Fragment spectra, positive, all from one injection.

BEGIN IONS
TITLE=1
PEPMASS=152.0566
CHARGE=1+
109.052 1 C4H5N4+ (HNCO lost)
110.035 6 C4H4N3O+ (CH2N2 lost)
128.046 3
134.046 1 C5H4N5+ (H2O lost)
134.060 1
135.030 10 C5H3N4O+ (NH3 lost)
152.057 100 C5H6N5O+ precursor
END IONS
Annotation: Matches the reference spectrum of guanine. Formula C5H5N5O, ion [M+H]+, structure Nc1nc(=O)c2[nH]cnc2[nH]1. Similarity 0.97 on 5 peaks. Observed at 0.3 min.

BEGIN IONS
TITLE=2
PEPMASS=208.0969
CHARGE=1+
103.055 3 C8H7+
120.081 100 C8H10N+ phenylalanine immonium
162.091 15 C10H12NO+ (CH2O2 lost)
166.086 29 C9H12NO2+ (C2H2O lost)
END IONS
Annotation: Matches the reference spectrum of N-acetylphenylalanine. Formula C11H13NO3, ion [M+H]+, structure C(=O)(O)C(Cc1ccccc1)NC(C)=O. Observed at 2.0 min.

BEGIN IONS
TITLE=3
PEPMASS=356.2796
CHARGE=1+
55.055 4 C4H7+
57.071 1 C4H9+ (*CCCC)
60.045 6 C2H6NO+
67.055 5 C5H7+
69.071 6 C5H9+
81.071 7 C6H9+
83.086 5 C6H11+
93.070 4 C7H9+
95.086 12 C7H11+
97.102 1 C7H13+
109.102 1 C8H13+
121.101 5 C9H13+
140.107 13 C8H14NO+
141.127 3 C9H17O+
142.159 20 C9H20N+
158.118 6 C8H16NO2+
167.142 1 C11H19O+
169.159 2 C11H21O+
182.118 2 C10H16NO2+
183.138 8 C11H19O2+
184.169 4 C11H22NO+
233.227 2 C17H29+
251.237 4 C17H31O+
261.221 1 C18H29O+ (C2H9NO3 lost)
278.249 4 C18H32NO+ (C2H6O3 lost)
279.232 3 C18H31O2+ (C2H7NO2 lost)
296.260 6 C18H34NO2+ (C2H4O2 lost)
356.280 100 C20H38NO4+ precursor
END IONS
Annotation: Level 2: 8-hydroxy-8-(3-octyloxiran-2-yl)octanoic acid | C18H34O4 | [M+CH3CN+H]+ | CCCCCCCCC1OC1C(O)CCCCCCC(=O)O In shorthand, FA 18:1;O2. Observed at 4.4 min.

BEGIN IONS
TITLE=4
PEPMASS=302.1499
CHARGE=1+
70.066 37
114.055 19
116.071 24
117.058 5
130.065 18
132.081 47 C9H10N+
142.065 6
144.081 16 C10H10N+
159.092 100 C10H11N2+
160.076 5
170.060 26 C11H8NO+
171.077 5
172.076 5
212.089 4
257.129 6 C15H17N2O2+ (CH3NO lost)
284.111 20
285.123 91 C16H17N2O3+ (NH3 lost)
302.150 38 C16H20N3O3+ precursor
END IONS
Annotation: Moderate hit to trp-pro, [nH]1cc(CC(N)C(=O)N2CCCC2C(=O)O)c2ccccc12; C16H19N3O3 as [M+H]+. The formula is firmer than the structure. Belongs to Organic acids and derivatives / Carboxylic acids and derivatives. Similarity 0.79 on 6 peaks. Observed at 2.0 min.

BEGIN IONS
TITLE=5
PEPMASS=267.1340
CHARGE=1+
56.050 15 C3H6N+
58.066 4 C3H8N+
67.048 3
74.061 100 C3H8NO+
113.964 5
120.081 38 C8H10N+ phenylalanine immonium
166.086 53 C9H12NO2+ (*NC(Cc1ccccc1)C(=O)O)
221.128 9 C12H17N2O2+ (CH2O2 lost)
249.124 8 C13H17N2O3+ (H2O lost)
267.135 26 C13H19N2O4+ precursor
END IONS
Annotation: Level 2: H-Thr-Phe-OH | C13H18N2O4 | [M+H]+ | CC(O)C(N)C(=O)NC(Cc1ccccc1)C(=O)O. Class: Organic acids and derivatives / Carboxylic acids and derivatives. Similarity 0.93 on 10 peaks. Observed at 1.2 min.

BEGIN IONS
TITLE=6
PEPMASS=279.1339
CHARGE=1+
70.066 36 C4H8N+ pyrrolinium (proline/pyrrolidine immonium)
86.061 4
91.055 22 C7H7+ benzyl/tropylium
114.055 4 C5H8NO2+ (*N1CCCC1C(=O)O)
116.071 100 C5H10NO2+ (*N1CCCC1C(=O)O)
119.049 13 C8H7O+
136.076 92 C8H10NO+ tyrosine immonium
147.044 4 C9H7O2+
149.023 42
167.034 4
262.108 4 C14H16NO4+ (NH3 lost)
279.134 36 C14H19N2O4+ precursor
END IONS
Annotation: tyrosyl-proline, C14H18N2O4, [M+H]+, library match (level 2). SMILES C(=O)(C(N)Cc1ccc(O)cc1)N1CCCC1C(=O)O. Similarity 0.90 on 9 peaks. Observed at 1.0 min.

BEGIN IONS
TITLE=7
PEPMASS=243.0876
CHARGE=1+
103.054 1 C8H7+
130.065 1 C9H8N+
145.076 4 C9H9N2+ (C3H2N2O2 lost)
157.063 1
170.071 4 C10H8N3+ (C2H3NO2 lost)
172.087 22 C10H10N3+ (C2HNO2 lost)
198.066 11 C11H8N3O+ (CH3NO lost)
200.082 3 C11H10N3O+ (HNCO lost)
216.077 14 C11H10N3O2+ (HCN lost)
243.088 100 C12H11N4O2+ precursor
END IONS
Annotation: lumichrome, C12H10N4O2, [M+H]+, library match (level 2). SMILES Cc1cc2nc3nc(O)nc(O)c3nc2cc1C. Class: Organoheterocyclic compounds > Pteridines and derivatives. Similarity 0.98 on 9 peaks. Observed at 2.4 min.

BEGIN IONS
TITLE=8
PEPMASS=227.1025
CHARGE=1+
70.066 100 C4H8N+ pyrrolinium (proline/pyrrolidine immonium)
84.045 84 C4H6NO+ (*C1CCC(=O)N1)
116.071 91 C5H10NO2+
174.985 4
181.097 50 C9H13N2O2+ (CH2O2 lost)
203.938 6
208.944 3
209.092 74 C10H13N2O3+ (H2O lost)
227.103 47 C10H15N2O4+ precursor
END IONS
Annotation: [M+H]+, C10H14N2O4, O=C1CCC(C(=O)N2CCCC2C(=O)O)N1, PyroGlu-Pro [level 2]. (Carboxylic acids and derivatives). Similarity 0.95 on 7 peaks. Observed at 0.8 min.

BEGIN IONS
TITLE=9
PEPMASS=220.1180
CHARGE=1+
55.935 4
57.071 5 C4H9+
67.055 4 C5H7+
69.070 3 C5H9+
70.029 5 C3H4NO+
72.045 11 C3H6NO+
85.065 8 C5H9O+
90.056 100 C3H8NO2+
90.948 6
95.050 4 C6H7O+
98.024 9 C4H4NO2+
103.076 8 C5H11O2+ (*C(O)C(C)(C)CO)
116.035 17 C4H6NO3+ (*C(=O)NCCC(=O)O)
124.076 12 C7H10NO+ (C2H8O4 lost)
132.958 5
142.086 6 C7H12NO2+ (C2H6O3 lost)
149.961 3
150.969 8
174.113 3 C8H16NO3+ (CH2O2 lost)
184.097 27 C9H14NO3+ (2 H2O lost)
192.979 3
202.107 39 C9H16NO4+ (H2O lost)
220.118 61 C9H18NO5+ precursor
END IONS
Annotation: pantothenic acid, C9H17NO5, [M+H]+, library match (level 2). SMILES CC(C)(CO)C(O)C(=O)NCCC(=O)O. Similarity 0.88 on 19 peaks. Observed at 0.8 min.

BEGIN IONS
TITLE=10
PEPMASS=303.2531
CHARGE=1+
55.055 5 C4H7+
57.034 5 C3H5O+
57.071 56 C4H9+
65.892 9
67.055 16 C5H7+
69.071 15 C5H9+
71.086 43 C5H11+
81.071 22 C6H9+
83.086 9 C6H11+
85.102 29 C6H13+
95.086 41 C7H11+
97.102 10 C7H13+
109.102 18 C8H13+
111.117 8 C8H15+
123.117 11 C9H15+
137.132 5 C10H17+
211.206 47 C14H27O+ (C3H8O3 lost)
229.216 10 C14H29O2+ (C3H6O2 lost)
285.243 100 C17H33O3+ (H2O lost)
END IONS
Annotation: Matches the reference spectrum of MG 14:0: C17H34O4, ion [M+H]+. Observed at 5.1 min.

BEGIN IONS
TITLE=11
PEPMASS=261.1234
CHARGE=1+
65.996 5
70.066 64 C4H8N+ pyrrolinium (proline/pyrrolidine immonium)
91.055 9
98.061 19 C5H8NO+
107.050 28 C7H7O+ hydroxybenzyl
113.071 4 C5H9N2O+
119.050 7 C8H7O+
136.076 65 C8H10NO+ tyrosine immonium
147.044 3 C9H7O2+
154.073 5
155.082 9 C7H11N2O2+ (*C1N=C(O)C2CCCN2C1=O)
233.128 9 C13H17N2O2+ (CO lost)
243.076 4
261.123 100 C14H17N2O3+ precursor
END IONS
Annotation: C14H16N2O3, seen as [M+H]+. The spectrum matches cyclo(tyrosyl-prolyl), O=C1C(Cc2ccc(O)cc2)N=C(O)C2CCCN12 (MSI level 2). (Organic acids and derivatives > Carboxylic acids and derivatives). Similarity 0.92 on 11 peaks. Observed at 1.6 min.

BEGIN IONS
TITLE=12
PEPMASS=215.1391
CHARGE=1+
55.055 5 C4H7+
70.066 22 C4H8N+ pyrrolinium (proline/pyrrolidine immonium)
72.082 58 C4H10N+ valine immonium
99.092 5
116.071 100 C5H10NO2+ (*N1CCCC1C(=O)O)
125.071 4 C6H9N2O+ (C4H10O2 lost)
127.087 11 C6H11N2O+ (C4H8O2 lost)
155.082 3
169.061 10
197.092 19
215.140 16 C10H19N2O3+ precursor
END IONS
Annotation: Putatively Valylproline (C10H18N2O3, [M+H]+): CC(C)C(N)C(=O)N1CCCC1C(=O)O. Class: Carboxylic acids and derivatives. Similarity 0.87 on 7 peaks. Observed at 0.7 min.

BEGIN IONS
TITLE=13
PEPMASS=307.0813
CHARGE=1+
66.054 4
66.057 15
120.081 13
125.060 3 C7H9O2+
153.054 11 C8H9O3+
177.055 25 C10H9O3+
181.050 62 C9H9O4+
201.055 10 C12H9O3+
203.034 5 C11H7O4+
205.049 34 C11H9O4+
223.060 27 C11H11O5+ (C4H4O2 lost)
240.801 3
247.060 77 C13H11O5+ (C2H4O2 lost)
249.039 9 C12H9O6+ (C3H6O lost)
265.070 69 C13H13O6+ (C2H2O lost)
265.143 10
267.050 85 C12H11O7+ (C3H4 lost)
289.070 100 C15H13O6+ (H2O lost)
290.119 5
307.080 51 C15H15O7+ precursor
END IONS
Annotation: [M+H]+, C15H14O7, COC1CC(c2c(O)cc3cc(C)oc(=O)c3c2O)OC1=O, 6,8-dihydroxy-7-[(2R,4R)-4-methoxy-5-oxooxolan-2-yl]-3-methylisochromen-1-one [level 2]. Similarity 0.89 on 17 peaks. Observed at 2.7 min.

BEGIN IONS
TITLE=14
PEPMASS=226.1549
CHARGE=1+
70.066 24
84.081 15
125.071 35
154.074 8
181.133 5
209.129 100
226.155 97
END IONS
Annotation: No annotation. Observed at 0.4 min.

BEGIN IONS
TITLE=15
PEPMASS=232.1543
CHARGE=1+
60.082 10 C3H10N+
85.029 100 C4H5O2+
173.081 16 C8H13O4+ (C3H9N lost)
232.154 51 C11H22NO4+ precursor
END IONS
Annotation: Lipid CAR 4:0 (C11H22NO4, [M]+), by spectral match. The spectrum gives chain length, not branching or attachment site. Class: acylcarnitine. Observed at 0.9 min.

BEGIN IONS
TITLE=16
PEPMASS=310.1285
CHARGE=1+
69.070 5 C5H9+
179.034 18 C9H7O4+
196.060 13 C9H10NO4+
208.060 21 C10H10NO4+
264.123 100 C14H18NO4+ (CH2O2 lost)
310.128 25 C15H20NO6+ precursor
END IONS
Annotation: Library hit: CCC(C)C(C(=O)O)N1Cc2c(O)c(O)c(O)c(C)c2C1=O; C15H19NO6; [M+H]+. Ambiguous: Cc1c(O)c(O)c(O)c2c1CN(C(CC(C)C)C(=O)O)C2=O fits too. Observed at 2.5 min.

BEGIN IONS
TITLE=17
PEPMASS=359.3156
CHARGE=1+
55.055 5 C4H7+
57.034 5 C3H5O+
57.071 55 C4H9+
67.055 16 C5H7+
69.071 12 C5H9+
71.086 38 C5H11+
75.045 3 C3H7O2+
81.071 25 C6H9+
83.086 13 C6H11+
85.102 25 C6H13+
95.086 34 C7H11+
97.102 16 C7H13+
109.102 19 C8H13+
111.117 7 C8H15+
123.117 9 C9H15+
137.133 5 C10H17+
151.148 3 C11H19+
249.258 5 C18H33+
267.268 37 C18H35O+ (C3H8O3 lost)
285.280 6 C18H37O2+ (C3H6O2 lost)
341.305 100 C21H41O3+ (H2O lost)
END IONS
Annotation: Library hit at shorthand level: MG 18:0 | C21H42O4 | [M+H]+. Observed at 6.1 min.

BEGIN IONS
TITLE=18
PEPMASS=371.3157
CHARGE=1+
55.055 19 C4H7+
57.071 12 C4H9+ (*CCCC)
67.020 10
67.024 3
71.086 18 C5H11+
83.050 16 C5H7O+
101.060 41 C5H9O2+
111.045 39 C6H7O2+
129.055 71 C6H9O3+
147.065 100 C6H11O4+
241.180 9 C14H25O3+ (*C(=O)CCCCC(=O)OCC(CC)CCCC)
259.191 10 C14H27O4+ (*OC(=O)CCCCC(=O)OCC(CC)CCCC)
371.317 5 C22H43O4+ precursor
END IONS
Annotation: Neutral formula C22H42O4 ([M+H]+); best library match Di(2-ethylhexyl) adipate, SMILES C(CC)(CCCC)COC(=O)CCCCC(=O)OCC(CC)CCCC. Compound class: Lipids and lipid-like molecules / Fatty Acyls. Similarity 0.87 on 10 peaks. Observed at 4.1 min.

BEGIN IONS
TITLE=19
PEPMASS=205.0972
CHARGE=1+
97.008 3
118.065 25 C8H8N+ (C3H5NO2 lost)
125.003 4
132.081 6 C9H10N+ (C2H3NO2 lost)
143.073 3
144.081 11 C10H10N+ (CH3NO2 lost)
146.060 51 C9H8NO+ (C2H5NO lost)
159.092 7 C10H11N2+ (CH2O2 lost)
163.018 3
170.060 4 C11H8NO+ (H2O + NH3 lost)
181.029 4
188.071 100 C11H10NO2+ (NH3 lost)
END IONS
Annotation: [M+H]+ of Tryptophan (C11H12N2O2); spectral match. c1ccc2[nH]cc(CC(N)C(=O)O)c2c1 Ambiguous: O=C(O)CNCc1c[nH]c2ccccc12 fits too. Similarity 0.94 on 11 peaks. Observed at 1.0 min.

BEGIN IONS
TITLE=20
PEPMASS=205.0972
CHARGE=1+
118.065 27 C8H8N+ (C3H5NO2 lost)
132.081 7 C9H10N+ (C2H3NO2 lost)
143.073 4
144.081 11 C10H10N+ (CH3NO2 lost)
146.060 53 C9H8NO+ (C2H5NO lost)
159.092 7 C10H11N2+ (CH2O2 lost)
170.060 4 C11H8NO+ (H2O + NH3 lost)
188.070 100 C11H10NO2+ (NH3 lost)
END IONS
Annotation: Tryptophan, C11H12N2O2, [M+H]+, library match (level 2). SMILES NC(Cc1c[nH]c2ccccc12)C(=O)O Ambiguous: O=C(O)CNCc1c[nH]c2ccccc12 fits too. Observed at 2.3 min.

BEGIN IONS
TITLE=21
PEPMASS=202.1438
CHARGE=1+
71.050 16 C4H7O+
86.097 100 C5H12N+
132.102 61 C6H14NO2+ (C4H6O lost)
156.138 9 C9H18NO+ (CH2O2 lost)
END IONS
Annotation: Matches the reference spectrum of C4:0 N-Acyl Leucine. Formula C10H19NO3, ion [M+H]+, structure CCCC(=O)NC(CC(C)C)C(=O)O. Ambiguous: CCCC(=O)NC(C(=O)O)C(C)CC fits too. Observed at 2.5 min.

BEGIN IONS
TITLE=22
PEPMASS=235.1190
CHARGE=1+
70.066 11 C4H8N+
81.045 1 C4H5N2+
82.053 6
83.061 2 C4H7N2+
93.045 1 C5H5N2+
110.072 32 C5H8N3+
138.066 1 C6H8N3O+ (C5H7NO lost)
162.103 5 C9H12N3+ (C2H3NO2 lost)
163.005 1
166.061 3 C7H8N3O2+ (C4H7N lost)
167.055 2
207.124 3 C10H15N4O+ (CO lost)
217.109 1 C11H13N4O+ (H2O lost)
235.119 100 C11H15N4O2+ precursor
END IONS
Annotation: [M+H]+, C11H14N4O2, O=C1NC(Cc2cnc[nH]2)C(=O)N2CCCC12, Cyclo(his-pro) [level 2]. Compound class: Organic acids and derivatives / Carboxylic acids and derivatives. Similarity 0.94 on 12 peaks. Observed at 0.4 min.

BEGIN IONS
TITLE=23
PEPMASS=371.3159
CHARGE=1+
55.055 20 C4H7+
57.071 18 C4H9+
71.086 20 C5H11+
73.047 4
81.070 3
83.050 16 C5H7O+
101.060 46 C5H9O2+
111.044 30 C6H7O2+
121.065 5
129.055 71 C6H9O3+
147.065 100 C6H11O4+
189.091 3
241.179 13 C14H25O3+
259.191 12 C14H27O4+
311.093 3
353.176 4
355.071 4
371.311 3
END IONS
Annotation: Formula C22H42O4, ion [M+H]+. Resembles Di(2-ethylhexyl) adipate (CCCCC(CC)COC(=O)CCCCC(=O)OCC(CC)CCCC) but not peak for peak; possibly an isomer. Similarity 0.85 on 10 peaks. Observed at 3.0 min.

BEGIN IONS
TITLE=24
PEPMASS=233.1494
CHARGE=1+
56.050 12 C3H6N+
65.995 3
74.061 100 C3H8NO+
85.029 7 C4H5O2+
86.032 4
86.097 16 C5H12N+
132.102 25 C6H14NO2+
187.144 15 C9H19N2O2+ (CH2O2 lost)
215.139 7 C10H19N2O3+ (H2O lost)
233.150 22 C10H21N2O4+ precursor
END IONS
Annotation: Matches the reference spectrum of Threonylleucine. Formula C10H20N2O4, ion [M+H]+, structure CC(C)CC(NC(=O)C(N)C(C)O)C(=O)O. No standard was run, so an isomer is possible. Observed at 0.7 min.

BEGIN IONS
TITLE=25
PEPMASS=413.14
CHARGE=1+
70.066 3
83.050 3
120.066 9 C4H10NO3+
136.062 92 C5H6N5+
162.041 55
281.099 100 C10H13N6O4+
413.145 7 C15H21N6O8+ precursor
END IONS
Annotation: Tentative: N6-Threonylcarbamoyladenosine (C15H20N6O8, [M+H]+), CC(O)C(NC(=O)Nc1ncnc2c1ncn2C1OC(CO)C(O)C1O)C(=O)O, or a close isomer. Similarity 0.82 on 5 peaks. Observed at 1.7 min.

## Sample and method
Organism or sample type: Epicoccum nigrum
Mass spectrometer: Q Exactive Plus
Preparation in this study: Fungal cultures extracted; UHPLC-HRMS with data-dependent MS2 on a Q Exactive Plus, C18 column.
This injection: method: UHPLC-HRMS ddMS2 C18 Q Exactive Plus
Project: environmental fungi dataset 01
